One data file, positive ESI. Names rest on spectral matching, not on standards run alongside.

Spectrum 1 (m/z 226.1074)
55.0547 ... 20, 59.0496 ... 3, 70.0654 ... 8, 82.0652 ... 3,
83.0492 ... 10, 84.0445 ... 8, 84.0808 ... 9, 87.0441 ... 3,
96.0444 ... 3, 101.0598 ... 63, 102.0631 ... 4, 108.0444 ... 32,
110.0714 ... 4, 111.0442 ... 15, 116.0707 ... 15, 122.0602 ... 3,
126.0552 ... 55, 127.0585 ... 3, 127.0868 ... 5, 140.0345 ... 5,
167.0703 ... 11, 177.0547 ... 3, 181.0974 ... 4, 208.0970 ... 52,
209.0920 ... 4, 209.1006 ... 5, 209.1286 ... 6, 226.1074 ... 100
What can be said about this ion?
Likely formula C11H15NO4 ([M+H]+, ion C11H16NO4+). Retention 0.4 min.
Peak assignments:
  55.0547: C4H7+
  59.0496: C3H7O+
  70.0654: C4H8N+
  82.0652: C5H8N+
  83.0492: C5H7O+
  84.0445: C4H6NO+
  84.0808: C5H10N+
  87.0441: C4H7O2+
  96.0444: C5H6NO+
  101.0598: C5H9O2+
  108.0444: C6H6NO+
  111.0442: C6H7O2+
  116.0707: C5H10NO2+
  122.0602: C7H8NO+
  126.0552: C6H8NO2+
  140.0345: C6H6NO3+
  167.0703: C9H11O3+
  177.0547: C10H9O3+
  208.0970: C11H14NO3+
  226.1074: precursor

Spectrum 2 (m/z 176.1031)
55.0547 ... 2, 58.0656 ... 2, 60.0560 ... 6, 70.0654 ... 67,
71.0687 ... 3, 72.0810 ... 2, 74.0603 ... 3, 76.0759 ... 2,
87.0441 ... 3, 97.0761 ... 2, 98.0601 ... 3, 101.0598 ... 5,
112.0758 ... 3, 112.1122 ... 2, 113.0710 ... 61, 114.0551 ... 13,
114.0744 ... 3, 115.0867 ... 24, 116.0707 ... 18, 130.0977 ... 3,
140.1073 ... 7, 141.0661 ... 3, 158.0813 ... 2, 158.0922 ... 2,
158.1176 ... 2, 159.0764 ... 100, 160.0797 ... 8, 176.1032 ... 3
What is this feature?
Neutral formula C6H13N3O3 ([M+H]+); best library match Citrulline, SMILES NC(=O)NCCCC(N)C(=O)O. Regioisomers cannot be ruled out by MS2. Class: Organic acids and derivatives > Carboxylic acids and derivatives. Retention 0.3 min.
Peak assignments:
  70.0654: C4H8N+
  97.0761: C5H9N2+
  113.0710: C5H9N2O+
  114.0551: C5H8NO2+
  115.0867: C5H11N2O+
  116.0707: C5H10NO2+ from *CCCC(N)C(=O)O
  130.0977: C5H12N3O+
  141.0661: C6H9N2O2+
  159.0764: C6H11N2O3+
  176.1032: precursor

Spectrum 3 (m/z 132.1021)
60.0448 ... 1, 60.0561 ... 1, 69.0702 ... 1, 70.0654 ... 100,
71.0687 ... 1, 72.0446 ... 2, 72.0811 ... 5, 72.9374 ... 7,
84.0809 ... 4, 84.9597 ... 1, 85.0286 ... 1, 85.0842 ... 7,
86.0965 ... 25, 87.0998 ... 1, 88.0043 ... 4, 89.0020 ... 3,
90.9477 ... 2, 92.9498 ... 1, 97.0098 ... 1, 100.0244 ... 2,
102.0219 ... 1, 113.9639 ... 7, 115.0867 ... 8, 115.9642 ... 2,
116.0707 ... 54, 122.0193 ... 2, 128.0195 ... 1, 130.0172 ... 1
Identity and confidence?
Likely formula C6H13NO2 ([M+H]+, ion C6H14NO2+). Likely class: Carboxylic acids and derivatives. Retention 0.2 min.
Peak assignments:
  70.0654: C4H8N+
  72.0811: C4H10N+
  86.0965: C5H12N+
  116.0707: C5H10NO2+
Ranked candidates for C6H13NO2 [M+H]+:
  Leucine, CC(C)CC(N)C(=O)O (0.38)
  Isoleucine, CCC(C)C(N)C(=O)O (0.08)
  not listed (0.54)

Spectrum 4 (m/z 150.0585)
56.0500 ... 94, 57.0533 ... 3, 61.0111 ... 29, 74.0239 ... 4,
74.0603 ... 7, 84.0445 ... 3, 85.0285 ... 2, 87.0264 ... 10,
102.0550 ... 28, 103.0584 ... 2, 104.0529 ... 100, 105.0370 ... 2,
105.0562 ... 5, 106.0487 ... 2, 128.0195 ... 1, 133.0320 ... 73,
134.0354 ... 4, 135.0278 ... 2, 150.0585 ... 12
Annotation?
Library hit: Methionine; C5H11NO2S; [M+H]+; CSCCC(N)C(=O)O. Retention 0.3 min.
Peak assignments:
  56.0500: C3H6N+
  61.0111: C2H5S+
  74.0239: C2H4NO2+
  74.0603: C3H8NO+
  84.0445: C4H6NO+
  85.0285: C4H5O2+
  87.0264: C4H7S+
  102.0550: C4H8NO2+
  104.0529: C4H10NS+
  105.0370: C4H9OS+
  133.0320: C5H9O2S+
  150.0585: precursor

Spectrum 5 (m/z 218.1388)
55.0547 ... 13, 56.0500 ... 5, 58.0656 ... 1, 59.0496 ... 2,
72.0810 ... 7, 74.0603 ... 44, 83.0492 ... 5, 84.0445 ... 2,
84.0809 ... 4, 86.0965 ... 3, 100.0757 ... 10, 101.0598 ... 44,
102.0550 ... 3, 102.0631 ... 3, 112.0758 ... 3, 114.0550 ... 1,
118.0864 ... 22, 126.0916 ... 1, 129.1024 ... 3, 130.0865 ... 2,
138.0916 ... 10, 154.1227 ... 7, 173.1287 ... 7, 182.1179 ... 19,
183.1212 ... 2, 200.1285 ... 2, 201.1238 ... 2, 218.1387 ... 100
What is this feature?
Ion formula C10H20NO4+; adduct and structure open. Retention 0.4 min.
Peak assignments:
  55.0547: C4H7+
  56.0500: C3H6N+
  72.0810: C4H10N+
  74.0603: C3H8NO+
  83.0492: C5H7O+
  84.0445: C4H6NO+
  84.0809: C5H10N+
  86.0965: C5H12N+
  100.0757: C5H10NO+
  101.0598: C5H9O2+
  102.0550: C4H8NO2+
  112.0758: C6H10NO+
  118.0864: C5H12NO2+
  138.0916: C8H12NO+
  154.1227: C9H16NO+
  182.1179: C10H16NO2+
  218.1387: precursor

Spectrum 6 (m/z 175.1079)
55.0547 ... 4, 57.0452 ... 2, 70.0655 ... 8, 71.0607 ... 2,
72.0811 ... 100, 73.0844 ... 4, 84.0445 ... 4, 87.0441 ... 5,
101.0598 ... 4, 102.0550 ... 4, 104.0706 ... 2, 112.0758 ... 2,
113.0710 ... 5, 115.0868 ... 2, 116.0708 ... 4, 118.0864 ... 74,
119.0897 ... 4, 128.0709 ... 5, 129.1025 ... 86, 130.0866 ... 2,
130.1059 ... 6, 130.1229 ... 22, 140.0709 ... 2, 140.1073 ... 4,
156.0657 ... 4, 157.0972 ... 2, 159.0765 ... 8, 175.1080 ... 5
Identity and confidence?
[M+H]+ of Gly-Val (C7H14N2O3); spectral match. OC(=O)C(NC(=O)CN)C(C)C. Retention 0.4 min.
Peak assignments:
  55.0547: C4H7+
  70.0655: C4H8N+
  72.0811: C4H10N+ valine immonium
  84.0445: C4H6NO+
  87.0441: C4H7O2+
  104.0706: C4H10NO2+
  113.0710: C5H9N2O+
  115.0868: C5H11N2O+
  116.0708: C5H10NO2+ from *NC(C(=O)O)C(C)C
  118.0864: C5H12NO2+ from *NC(C(=O)O)C(C)C
  128.0709: C6H10NO2+
  129.1025: C6H13N2O+
  130.0866: C6H12NO2+
  157.0972: C7H13N2O2+
  159.0765: C6H11N2O3+
  175.1080: precursor

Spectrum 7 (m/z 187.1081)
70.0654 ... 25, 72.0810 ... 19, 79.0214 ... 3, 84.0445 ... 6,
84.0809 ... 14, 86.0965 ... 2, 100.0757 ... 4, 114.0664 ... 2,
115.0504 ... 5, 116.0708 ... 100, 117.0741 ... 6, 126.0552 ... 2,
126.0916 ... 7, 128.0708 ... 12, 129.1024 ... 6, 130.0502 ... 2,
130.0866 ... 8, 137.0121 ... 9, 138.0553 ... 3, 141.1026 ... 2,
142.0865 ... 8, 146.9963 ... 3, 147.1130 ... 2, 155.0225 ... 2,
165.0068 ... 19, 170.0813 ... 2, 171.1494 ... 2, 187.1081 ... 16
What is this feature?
Ion formula C8H15N2O3+; adduct and structure open. Retention 0.3 min.
Peak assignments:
  70.0654: C4H8N+
  72.0810: C4H10N+
  84.0445: C4H6NO+
  84.0809: C5H10N+
  100.0757: C5H10NO+
  115.0504: C4H7N2O2+
  116.0708: C5H10NO2+
  126.0916: C7H12NO+
  128.0708: C6H10NO2+
  129.1024: C6H13N2O+
  130.0866: C6H12NO2+
  142.0865: C7H12NO2+
  187.1081: precursor

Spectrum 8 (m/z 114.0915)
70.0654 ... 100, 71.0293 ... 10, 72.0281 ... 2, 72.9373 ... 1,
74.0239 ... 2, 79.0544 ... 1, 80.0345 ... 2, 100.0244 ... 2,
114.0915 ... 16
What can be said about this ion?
Likely formula C6H11NO ([M+H]+, ion C6H12NO+). Retention 0.2 min.
Peak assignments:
  70.0654: C4H8N+
  114.0915: precursor
Ranked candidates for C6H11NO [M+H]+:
  2,4,5-trimethyl-2,5-dihydro-1,3-oxazole, CC1=NC(C)OC1C (0.21)
  not listed (0.79)

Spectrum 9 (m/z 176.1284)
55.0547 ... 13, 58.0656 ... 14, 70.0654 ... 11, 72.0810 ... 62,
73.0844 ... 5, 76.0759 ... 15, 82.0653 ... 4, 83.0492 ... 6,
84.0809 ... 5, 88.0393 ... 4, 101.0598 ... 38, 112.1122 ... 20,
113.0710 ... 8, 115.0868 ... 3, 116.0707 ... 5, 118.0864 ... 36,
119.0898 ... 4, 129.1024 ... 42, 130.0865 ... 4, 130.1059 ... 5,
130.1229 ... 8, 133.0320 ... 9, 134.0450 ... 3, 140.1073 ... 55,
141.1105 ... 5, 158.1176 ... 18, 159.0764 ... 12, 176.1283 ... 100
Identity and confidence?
Likely formula C8H17NO3 ([M+H]+, ion C8H18NO3+). Retention 0.3 min.
Peak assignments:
  55.0547: C4H7+
  58.0656: C3H8N+
  70.0654: C4H8N+
  72.0810: C4H10N+
  76.0759: C3H10NO+
  82.0653: C5H8N+
  83.0492: C5H7O+
  84.0809: C5H10N+
  88.0393: C3H6NO2+
  101.0598: C5H9O2+
  112.1122: C7H14N+
  116.0707: C5H10NO2+
  118.0864: C5H12NO2+
  130.0865: C6H12NO2+
  130.1229: C7H16NO+
  140.1073: C8H14NO+
  158.1176: C8H16NO2+
  176.1283: precursor
Ranked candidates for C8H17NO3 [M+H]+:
  5-(2-hydroxypropylamino)pentanoic acid, CC(O)CNCCCCC(=O)O (0.33)
  5-(1-hydroxypropan-2-ylamino)pentanoic acid, CC(CO)NCCCCC(=O)O (0.06)
  not listed (0.61)

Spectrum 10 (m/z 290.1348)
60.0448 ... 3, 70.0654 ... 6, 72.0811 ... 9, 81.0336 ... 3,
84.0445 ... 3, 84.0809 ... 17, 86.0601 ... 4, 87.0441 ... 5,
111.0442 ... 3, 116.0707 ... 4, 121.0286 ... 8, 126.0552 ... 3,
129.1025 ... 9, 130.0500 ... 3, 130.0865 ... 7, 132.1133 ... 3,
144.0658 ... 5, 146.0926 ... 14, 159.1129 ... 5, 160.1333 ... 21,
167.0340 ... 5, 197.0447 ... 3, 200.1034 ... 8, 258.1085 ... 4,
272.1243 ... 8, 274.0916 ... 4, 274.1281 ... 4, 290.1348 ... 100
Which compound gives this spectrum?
Ion formula probably C11H20N3O6+. Retention 0.3 min.
Peak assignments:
  60.0448: C2H6NO+
  70.0654: C4H8N+
  72.0811: C4H10N+
  81.0336: C5H5O+
  84.0445: C4H6NO+
  84.0809: C5H10N+
  86.0601: C4H8NO+
  87.0441: C4H7O2+
  111.0442: C6H7O2+
  116.0707: C5H10NO2+
  121.0286: C7H5O2+
  126.0552: C6H8NO2+
  129.1025: C6H13N2O+
  130.0500: C5H8NO3+
  130.0865: C6H12NO2+
  132.1133: C5H14N3O+
  144.0658: C6H10NO3+
  146.0926: C5H12N3O2+
  159.1129: C7H15N2O2+
  160.1333: C8H18NO2+
  167.0340: C8H7O4+
  197.0447: C9H9O5+
  200.1034: C8H14N3O3+
  258.1085: C10H16N3O5+
  272.1243: C11H18N3O5+
  290.1348: precursor

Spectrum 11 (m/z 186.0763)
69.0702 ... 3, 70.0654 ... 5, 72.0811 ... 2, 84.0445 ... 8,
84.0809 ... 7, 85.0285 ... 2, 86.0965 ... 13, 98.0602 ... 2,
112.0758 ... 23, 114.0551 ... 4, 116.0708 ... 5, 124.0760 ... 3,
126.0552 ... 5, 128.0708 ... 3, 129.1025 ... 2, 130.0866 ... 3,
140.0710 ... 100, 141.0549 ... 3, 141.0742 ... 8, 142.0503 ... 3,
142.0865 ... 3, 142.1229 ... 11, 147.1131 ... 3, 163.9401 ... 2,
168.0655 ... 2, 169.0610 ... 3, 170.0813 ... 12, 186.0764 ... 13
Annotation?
Ion formula C8H12NO4+; adduct and structure open. Retention 0.4 min.
Peak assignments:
  70.0654: C4H8N+
  84.0445: C4H6NO+
  84.0809: C5H10N+
  86.0965: C5H12N+
  112.0758: C6H10NO+
  116.0708: C5H10NO2+
  126.0552: C6H8NO2+
  140.0710: C7H10NO2+
  186.0764: precursor
Ranked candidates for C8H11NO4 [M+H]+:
  1-(2-oxopropanoyl)pyrrolidine-2-carboxylic acid, CC(=O)C(=O)N1CCCC1C(=O)O (0.23)
  not listed (0.77)

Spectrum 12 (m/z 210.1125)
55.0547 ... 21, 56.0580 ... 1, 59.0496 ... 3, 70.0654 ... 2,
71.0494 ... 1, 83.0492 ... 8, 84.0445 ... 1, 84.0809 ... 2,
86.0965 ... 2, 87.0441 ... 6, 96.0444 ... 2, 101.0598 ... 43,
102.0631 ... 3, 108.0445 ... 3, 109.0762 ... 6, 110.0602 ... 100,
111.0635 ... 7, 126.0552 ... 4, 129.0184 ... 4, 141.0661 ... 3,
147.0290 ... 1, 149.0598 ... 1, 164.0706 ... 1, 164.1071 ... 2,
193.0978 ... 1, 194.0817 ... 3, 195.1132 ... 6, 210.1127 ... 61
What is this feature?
Ion formula C11H16NO3+; adduct and structure open. Retention 0.3 min.
Peak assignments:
  55.0547: C4H7+
  83.0492: C5H7O+
  87.0441: C4H7O2+
  101.0598: C5H9O2+
  110.0602: C6H8NO+
  210.1127: precursor
Ranked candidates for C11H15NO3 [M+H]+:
  5-(4-methyl-2-oxo-1-pyridinyl)pentanoic acid, Cc1ccn(CCCCC(=O)O)c(=O)c1 (0.06)
  5-(3-methyl-2-oxo-1-pyridinyl)pentanoic acid, Cc1cccn(CCCCC(=O)O)c1=O (0.04)
  not listed (0.90)

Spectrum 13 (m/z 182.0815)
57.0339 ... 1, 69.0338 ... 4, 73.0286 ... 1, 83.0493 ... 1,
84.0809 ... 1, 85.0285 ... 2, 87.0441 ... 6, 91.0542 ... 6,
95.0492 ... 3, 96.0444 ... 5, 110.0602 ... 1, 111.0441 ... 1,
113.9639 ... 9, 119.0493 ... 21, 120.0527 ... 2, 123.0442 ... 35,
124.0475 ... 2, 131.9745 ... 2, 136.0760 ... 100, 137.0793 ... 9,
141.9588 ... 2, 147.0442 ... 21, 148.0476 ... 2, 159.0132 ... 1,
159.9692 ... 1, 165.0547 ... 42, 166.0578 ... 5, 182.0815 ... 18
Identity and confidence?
Tyrosine, C9H11NO3, [M+H]+, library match (level 2). SMILES NC(Cc1ccc(O)cc1)C(=O)O. Class: Organic acids and derivatives > Carboxylic acids and derivatives. Retention 0.3 min.
Peak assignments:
  91.0542: C7H7+
  95.0492: C6H7O+
  119.0493: C8H7O+
  123.0442: C7H7O2+
  136.0760: C8H10NO+
  147.0442: C9H7O2+
  165.0547: C9H9O3+
  182.0815: precursor

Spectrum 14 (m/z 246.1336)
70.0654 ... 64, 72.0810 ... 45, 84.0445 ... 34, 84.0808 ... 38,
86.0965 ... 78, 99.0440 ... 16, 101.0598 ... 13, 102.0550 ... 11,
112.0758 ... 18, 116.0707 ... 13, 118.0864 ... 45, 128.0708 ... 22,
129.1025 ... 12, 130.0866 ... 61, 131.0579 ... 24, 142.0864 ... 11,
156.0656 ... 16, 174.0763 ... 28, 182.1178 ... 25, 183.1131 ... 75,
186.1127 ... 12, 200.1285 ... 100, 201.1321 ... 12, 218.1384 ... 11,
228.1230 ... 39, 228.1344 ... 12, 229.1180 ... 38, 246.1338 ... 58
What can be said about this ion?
Ion formula C11H20NO5+; adduct and structure open. Likely class: Carboxylic acids and derivatives. Retention 0.4 min.
Peak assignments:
  70.0654: C4H8N+
  72.0810: C4H10N+
  84.0445: C4H6NO+
  84.0808: C5H10N+
  86.0965: C5H12N+
  99.0440: C5H7O2+
  101.0598: C5H9O2+
  102.0550: C4H8NO2+
  112.0758: C6H10NO+
  116.0707: C5H10NO2+
  118.0864: C5H12NO2+
  128.0708: C6H10NO2+
  130.0866: C6H12NO2+
  142.0864: C7H12NO2+
  156.0656: C7H10NO3+
  174.0763: C7H12NO4+
  182.1178: C10H16NO2+
  186.1127: C9H16NO3+
  200.1285: C10H18NO3+
  218.1384: C10H20NO4+
  228.1230: C11H18NO4+
  246.1338: precursor

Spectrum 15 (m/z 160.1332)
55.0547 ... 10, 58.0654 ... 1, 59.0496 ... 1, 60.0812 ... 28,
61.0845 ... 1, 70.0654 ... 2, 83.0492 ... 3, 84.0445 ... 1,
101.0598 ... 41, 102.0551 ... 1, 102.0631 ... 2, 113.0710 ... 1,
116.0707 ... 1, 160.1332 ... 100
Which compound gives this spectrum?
Ion formula C8H18NO2+; adduct and structure open. Retention 0.3 min.
Peak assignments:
  55.0547: C4H7+
  60.0812: C3H10N+
  83.0492: C5H7O+
  101.0598: C5H9O2+
  160.1332: precursor

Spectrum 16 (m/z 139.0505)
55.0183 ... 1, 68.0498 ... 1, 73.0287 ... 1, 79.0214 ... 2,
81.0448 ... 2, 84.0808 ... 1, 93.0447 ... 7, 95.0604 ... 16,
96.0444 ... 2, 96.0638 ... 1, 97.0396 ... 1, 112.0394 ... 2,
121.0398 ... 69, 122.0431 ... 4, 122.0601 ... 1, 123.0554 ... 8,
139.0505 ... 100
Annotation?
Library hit: Urocanic acid; C6H6N2O2; [M+H]+; O=C(O)C=Cc1c[nH]cn1. A positional isomer or stereoisomer could give the same spectrum. Retention 0.3 min.
Peak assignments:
  93.0447: C5H5N2+
  95.0604: C5H7N2+
  97.0396: C4H5N2O+
  121.0398: C6H5N2O+
  139.0505: precursor

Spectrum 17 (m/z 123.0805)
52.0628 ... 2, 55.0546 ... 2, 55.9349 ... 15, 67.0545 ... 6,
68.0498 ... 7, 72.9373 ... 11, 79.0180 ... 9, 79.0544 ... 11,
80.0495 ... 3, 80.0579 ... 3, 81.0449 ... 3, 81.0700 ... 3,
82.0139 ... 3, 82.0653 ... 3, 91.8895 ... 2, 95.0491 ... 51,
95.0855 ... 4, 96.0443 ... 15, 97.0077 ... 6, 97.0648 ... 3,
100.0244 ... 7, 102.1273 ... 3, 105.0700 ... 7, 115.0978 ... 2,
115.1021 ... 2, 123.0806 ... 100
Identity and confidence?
Likely formula C8H10O ([M+H]+, ion C8H11O+). Retention 0.0 min.
Peak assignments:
  55.0546: C4H7+
  67.0545: C5H7+
  79.0180: C5H3O+
  79.0544: C6H7+
  81.0700: C6H9+
  95.0491: C6H7O+
  95.0855: C7H11+
  97.0648: C6H9O+
  105.0700: C8H9+
  123.0806: precursor
Ranked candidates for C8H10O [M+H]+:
  4-Ethylphenol, CCc1ccc(O)cc1 (0.12)
  2-Ethylphenol, CCc1ccccc1O (0.07)
  3-Ethylphenol, CCc1cccc(O)c1 (0.06)
  2-Phenylethanol, OCCc1ccccc1 (0.03)
  1-Phenylethanol, CC(O)c1ccccc1 (0.03)
  not listed (0.69)

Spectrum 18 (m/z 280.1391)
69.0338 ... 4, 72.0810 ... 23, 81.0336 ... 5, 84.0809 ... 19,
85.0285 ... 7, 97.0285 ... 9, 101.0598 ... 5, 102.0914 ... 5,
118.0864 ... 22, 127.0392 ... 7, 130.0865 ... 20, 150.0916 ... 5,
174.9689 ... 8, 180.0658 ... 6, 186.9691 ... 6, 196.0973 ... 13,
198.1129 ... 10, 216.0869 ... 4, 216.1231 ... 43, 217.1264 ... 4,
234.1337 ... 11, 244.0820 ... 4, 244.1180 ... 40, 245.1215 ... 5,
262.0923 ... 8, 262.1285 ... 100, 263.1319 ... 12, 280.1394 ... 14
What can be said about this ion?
Likely formula C11H21NO7 ([M+H]+, ion C11H22NO7+). Likely class: Carboxylic acids and derivatives. Retention 0.3 min.
Peak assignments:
  72.0810: C4H10N+
  81.0336: C5H5O+
  84.0809: C5H10N+
  85.0285: C4H5O2+
  97.0285: C5H5O2+
  101.0598: C5H9O2+
  102.0914: C5H12NO+
  118.0864: C5H12NO2+
  127.0392: C6H7O3+
  130.0865: C6H12NO2+
  150.0916: C9H12NO+
  180.0658: C9H10NO3+
  196.0973: C10H14NO3+
  198.1129: C10H16NO3+
  216.1231: C10H18NO4+
  234.1337: C10H20NO5+
  244.1180: C11H18NO5+
  262.1285: C11H20NO6+
  280.1394: precursor
Ranked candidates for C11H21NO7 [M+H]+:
  N-(1-deoxy-fructopyranos-1-yl)-valine betaine, CC(C)C(NCC1(O)OCC(O)C(O)C1O)C(=O)O (0.16)
  N-(1-Deoxy-1-fructosyl)valine, CC(C)C(NCC1(O)OC(CO)C(O)C1O)C(=O)O (0.13)
  CC(C)C(NCC(=O)C(O)C(O)C(O)CO)C(=O)O (0.11)
  not listed (0.60)

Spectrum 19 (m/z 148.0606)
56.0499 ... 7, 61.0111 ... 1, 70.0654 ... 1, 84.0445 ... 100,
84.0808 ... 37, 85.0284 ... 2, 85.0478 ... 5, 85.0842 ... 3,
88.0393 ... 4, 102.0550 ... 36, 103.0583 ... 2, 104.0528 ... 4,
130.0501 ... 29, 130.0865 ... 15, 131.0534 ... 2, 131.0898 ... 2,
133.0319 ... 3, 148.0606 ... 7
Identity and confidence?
[M+H]+ of C5H9NO4. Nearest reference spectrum glutamic acid, NC(CCC(=O)O)C(=O)O; the fit is partial, so an isomer is as likely. Retention 0.3 min.
Peak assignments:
  56.0499: C3H6N+
  84.0445: C4H6NO+
  85.0284: C4H5O2+
  102.0550: C4H8NO2+
  130.0501: C5H8NO3+
  148.0606: precursor

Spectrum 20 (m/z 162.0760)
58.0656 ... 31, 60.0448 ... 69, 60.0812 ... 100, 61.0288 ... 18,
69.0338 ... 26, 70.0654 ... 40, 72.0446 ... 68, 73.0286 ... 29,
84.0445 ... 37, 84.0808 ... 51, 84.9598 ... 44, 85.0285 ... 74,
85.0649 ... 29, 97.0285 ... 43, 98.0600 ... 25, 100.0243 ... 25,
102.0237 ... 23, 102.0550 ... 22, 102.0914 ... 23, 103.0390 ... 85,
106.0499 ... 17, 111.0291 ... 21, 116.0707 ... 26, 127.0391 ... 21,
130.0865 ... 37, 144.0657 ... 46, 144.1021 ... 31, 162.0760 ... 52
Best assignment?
Ion formula C6H12NO4+; adduct and structure open. Retention 0.2 min.
Peak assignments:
  58.0656: C3H8N+
  60.0448: C2H6NO+
  60.0812: C3H10N+
  61.0288: C2H5O2+
  69.0338: C4H5O+
  70.0654: C4H8N+
  72.0446: C3H6NO+
  73.0286: C3H5O2+
  84.0445: C4H6NO+
  84.0808: C5H10N+
  85.0285: C4H5O2+
  85.0649: C5H9O+
  97.0285: C5H5O2+
  98.0600: C5H8NO+
  102.0550: C4H8NO2+
  103.0390: C4H7O3+
  106.0499: C3H8NO3+
  116.0707: C5H10NO2+
  127.0391: C6H7O3+
  144.0657: C6H10NO3+
  162.0760: precursor
Ranked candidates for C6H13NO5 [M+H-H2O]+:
  2-amino-6-(hydroxymethyl)oxane-3,4,5-triol, NC1OC(CO)C(O)C(O)C1O (0.08)
  3-amino-3-deoxy-glucopyranose, NC1C(O)C(O)OC(CO)C1O (0.05)
  not listed (0.87)

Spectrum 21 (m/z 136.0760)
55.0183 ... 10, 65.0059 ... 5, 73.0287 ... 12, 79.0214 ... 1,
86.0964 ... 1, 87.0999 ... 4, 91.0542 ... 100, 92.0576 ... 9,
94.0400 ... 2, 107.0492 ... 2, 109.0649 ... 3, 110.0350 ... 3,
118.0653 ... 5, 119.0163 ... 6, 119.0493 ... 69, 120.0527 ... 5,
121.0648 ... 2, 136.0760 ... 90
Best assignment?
Ion formula C8H10NO+; adduct and structure open. Possibly formed in the source. Retention 0.4 min.
Peak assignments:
  55.0183: C3H3O+
  91.0542: C7H7+
  118.0653: C8H8N+
  119.0493: C8H7O+
  136.0760: precursor

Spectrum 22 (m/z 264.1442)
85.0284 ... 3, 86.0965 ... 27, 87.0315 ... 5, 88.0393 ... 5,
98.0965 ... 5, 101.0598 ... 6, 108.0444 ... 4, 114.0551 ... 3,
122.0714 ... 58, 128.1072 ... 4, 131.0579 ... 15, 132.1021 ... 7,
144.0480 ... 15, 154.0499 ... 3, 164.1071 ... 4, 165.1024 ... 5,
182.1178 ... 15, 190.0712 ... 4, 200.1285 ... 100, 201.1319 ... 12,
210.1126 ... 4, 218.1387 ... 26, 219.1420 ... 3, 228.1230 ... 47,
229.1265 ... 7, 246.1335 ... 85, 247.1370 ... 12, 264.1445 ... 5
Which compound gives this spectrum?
Likely formula C11H21NO6 ([M+H]+, ion C11H22NO6+). Retention 0.4 min.
Peak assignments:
  86.0965: C5H12N+
  88.0393: C3H6NO2+
  98.0965: C6H12N+
  101.0598: C5H9O2+
  132.1021: C6H14NO2+
  182.1178: C10H16NO2+
  190.0712: C7H12NO5+
  200.1285: C10H18NO3+
  218.1387: C10H20NO4+
  228.1230: C11H18NO4+
  246.1335: C11H20NO5+
  264.1445: precursor
